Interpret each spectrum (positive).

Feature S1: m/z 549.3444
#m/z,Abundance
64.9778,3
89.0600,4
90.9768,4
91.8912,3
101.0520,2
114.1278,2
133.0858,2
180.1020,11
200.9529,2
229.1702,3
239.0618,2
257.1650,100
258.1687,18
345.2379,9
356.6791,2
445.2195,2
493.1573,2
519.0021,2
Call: No annotation. RT = 352 s

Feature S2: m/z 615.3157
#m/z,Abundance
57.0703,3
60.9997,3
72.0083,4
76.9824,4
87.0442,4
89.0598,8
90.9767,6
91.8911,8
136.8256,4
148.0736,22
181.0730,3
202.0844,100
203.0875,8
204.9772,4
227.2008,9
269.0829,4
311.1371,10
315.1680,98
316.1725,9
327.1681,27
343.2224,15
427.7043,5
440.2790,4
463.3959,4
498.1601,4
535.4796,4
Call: Ion C33H44N4NaO6+, likely [M+Na]+ of C33H44N4O6; structure open. RT = 343 s.
Candidates for C33H44N4O6 [M+Na]+, with the chance of each: 0.14 C=CC1=C(C)C(Cc2[nH]c(CC3=C(CCC(=O)O)C(C)C(=CC4NC(=O)C(C)C4CC)N3)c(CCC(=O)O)c2C)NC1=O; 0.86 none of these
Peak assignments: 269.0829: C17H9N4+; 227.2008: C14H27O2+; 202.0844: C10H13NNaO2+; 148.0736: C7H11NNaO+; 87.0442: C4H7O2+

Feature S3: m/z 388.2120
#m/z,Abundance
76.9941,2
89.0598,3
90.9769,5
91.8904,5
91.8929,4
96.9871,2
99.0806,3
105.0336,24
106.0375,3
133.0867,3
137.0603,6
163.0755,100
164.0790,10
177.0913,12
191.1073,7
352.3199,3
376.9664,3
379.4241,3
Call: Ion C22H30NO5+, likely [M+NH4]+ of C22H26O5; structure open. RT = 341 s.
Peak assignments: 191.1073: C12H15O2+ (C10H15NO3 lost); 177.0913: C11H13O2+; 163.0755: C10H11O2+; 137.0603: C8H9O2+; 105.0336: C7H5O+

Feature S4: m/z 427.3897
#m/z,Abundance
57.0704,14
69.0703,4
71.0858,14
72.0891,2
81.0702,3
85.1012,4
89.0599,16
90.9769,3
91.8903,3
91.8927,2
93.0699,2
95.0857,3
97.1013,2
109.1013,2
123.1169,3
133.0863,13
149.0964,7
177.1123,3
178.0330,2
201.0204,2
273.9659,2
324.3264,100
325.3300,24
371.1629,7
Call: Level 3: related to the [M]+ ion of Myristamidopropyl betaine, CCCCCCCCCCCCCC(=O)NCCC[N+](C)(C)CC(=O)O, with +C4H8 (+56.0626 Da). Ion formula C25H51N2O3+. The formula is firmer than the structure. RT = 351 s.
Peak assignments: 324.3264: C21H42NO+ (C4H9NO2 lost); 123.1169: C9H15+; 109.1013: C8H13+; 95.0857: C7H11+; 85.1012: C6H13+; 81.0702: C6H9+; 71.0858: C5H11+; 69.0703: C5H9+; 57.0704: C4H9+

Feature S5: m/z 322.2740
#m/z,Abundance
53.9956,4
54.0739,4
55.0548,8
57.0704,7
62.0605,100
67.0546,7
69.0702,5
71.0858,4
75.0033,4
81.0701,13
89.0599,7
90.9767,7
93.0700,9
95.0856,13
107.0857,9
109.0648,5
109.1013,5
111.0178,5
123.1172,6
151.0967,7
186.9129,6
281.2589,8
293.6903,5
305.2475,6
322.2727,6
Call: Level 3: NAE 18:3 | C20H35NO2 | [M+H]+. RT = 336 s.
Peak assignments: 322.2727: C20H36NO2+ precursor; 305.2475: C20H33O2+ (NH3 lost); 123.1172: C9H15+ (C11H21NO2 lost); 109.1013: C8H13+; 109.0648: C7H9O+; 107.0857: C8H11+; 95.0856: C7H11+; 93.0700: C7H9+; 81.0701: C6H9+; 71.0858: C5H11+; 69.0702: C5H9+; 67.0546: C5H7+; 62.0605: C2H8NO+; 57.0704: C4H9+; 55.0548: C4H7+

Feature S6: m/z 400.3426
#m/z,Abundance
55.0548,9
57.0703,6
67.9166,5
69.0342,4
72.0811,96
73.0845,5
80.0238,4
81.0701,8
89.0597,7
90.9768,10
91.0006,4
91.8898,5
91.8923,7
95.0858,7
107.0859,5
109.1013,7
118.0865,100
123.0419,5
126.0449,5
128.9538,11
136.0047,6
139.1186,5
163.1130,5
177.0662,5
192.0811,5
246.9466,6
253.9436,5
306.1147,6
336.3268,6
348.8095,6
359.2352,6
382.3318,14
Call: Composition C23H46NO4+; not identified further. Class: Carboxylic acids and derivatives. RT = 350 s.
Peak assignments: 382.3318: C23H44NO3+ (H2O lost); 336.3268: C22H42NO+ (CH2O2 + H2O lost); 163.1130: C11H15O+; 118.0865: C5H12NO2+; 109.1013: C8H13+; 107.0859: C8H11+; 95.0858: C7H11+; 81.0701: C6H9+; 72.0811: C4H10N+; 69.0342: C4H5O+; 57.0703: C4H9+; 55.0548: C4H7+

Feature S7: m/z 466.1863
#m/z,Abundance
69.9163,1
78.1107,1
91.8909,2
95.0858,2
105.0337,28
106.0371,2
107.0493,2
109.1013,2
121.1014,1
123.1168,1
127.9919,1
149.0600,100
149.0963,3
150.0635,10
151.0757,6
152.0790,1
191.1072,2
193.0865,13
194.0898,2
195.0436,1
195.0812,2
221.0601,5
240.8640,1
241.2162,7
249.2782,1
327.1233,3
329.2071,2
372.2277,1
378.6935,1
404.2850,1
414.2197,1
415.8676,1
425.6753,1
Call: Ion C26H28NO7+, likely [M+NH4]+ of C26H24O7; structure open. RT = 349 s.
Candidates for C26H24O7 [M+NH4]+, with the chance of each: 0.11 O=C(OCCOCCOC(=O)c1ccccc1COC(=O)c1ccccc1)c1ccccc1 (in silico); 0.89 none of these
Peak assignments: 221.0601: C15H9O2+; 193.0865: C11H13O3+; 151.0757: C9H11O2+; 149.0600: C9H9O2+; 105.0337: C7H5O+

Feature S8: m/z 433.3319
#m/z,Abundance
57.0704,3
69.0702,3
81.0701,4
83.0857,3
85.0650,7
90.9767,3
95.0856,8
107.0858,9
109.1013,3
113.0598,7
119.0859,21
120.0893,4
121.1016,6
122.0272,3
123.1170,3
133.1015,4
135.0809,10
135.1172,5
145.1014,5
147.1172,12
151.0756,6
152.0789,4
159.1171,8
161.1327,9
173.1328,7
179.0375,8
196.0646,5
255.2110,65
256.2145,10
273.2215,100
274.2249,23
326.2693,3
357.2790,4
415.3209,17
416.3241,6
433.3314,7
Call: Composition C27H45O4+; not identified further. RT = 347 s.
Peak assignments: 433.3314: C27H45O4+ precursor; 415.3209: C27H43O3+ (H2O lost); 273.2215: C19H29O+ (C8H16O3 lost); 255.2110: C19H27+ (C8H18O4 lost); 173.1328: C13H17+; 161.1327: C12H17+; 159.1171: C12H15+; 151.0756: C9H11O2+; 147.1172: C11H15+; 145.1014: C11H13+; 135.1172: C10H15+; 135.0809: C9H11O+; 121.1016: C9H13+; 119.0859: C9H11+; 113.0598: C6H9O2+; 107.0858: C8H11+; 95.0856: C7H11+; 85.0650: C5H9O+; 81.0701: C6H9+

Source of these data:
Sample origin: Homo sapiens
Mass spectrometer: Q Exactive
Study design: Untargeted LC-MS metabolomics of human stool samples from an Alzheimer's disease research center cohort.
Material: stool
Data set: U19 Stanford ADRC Samples
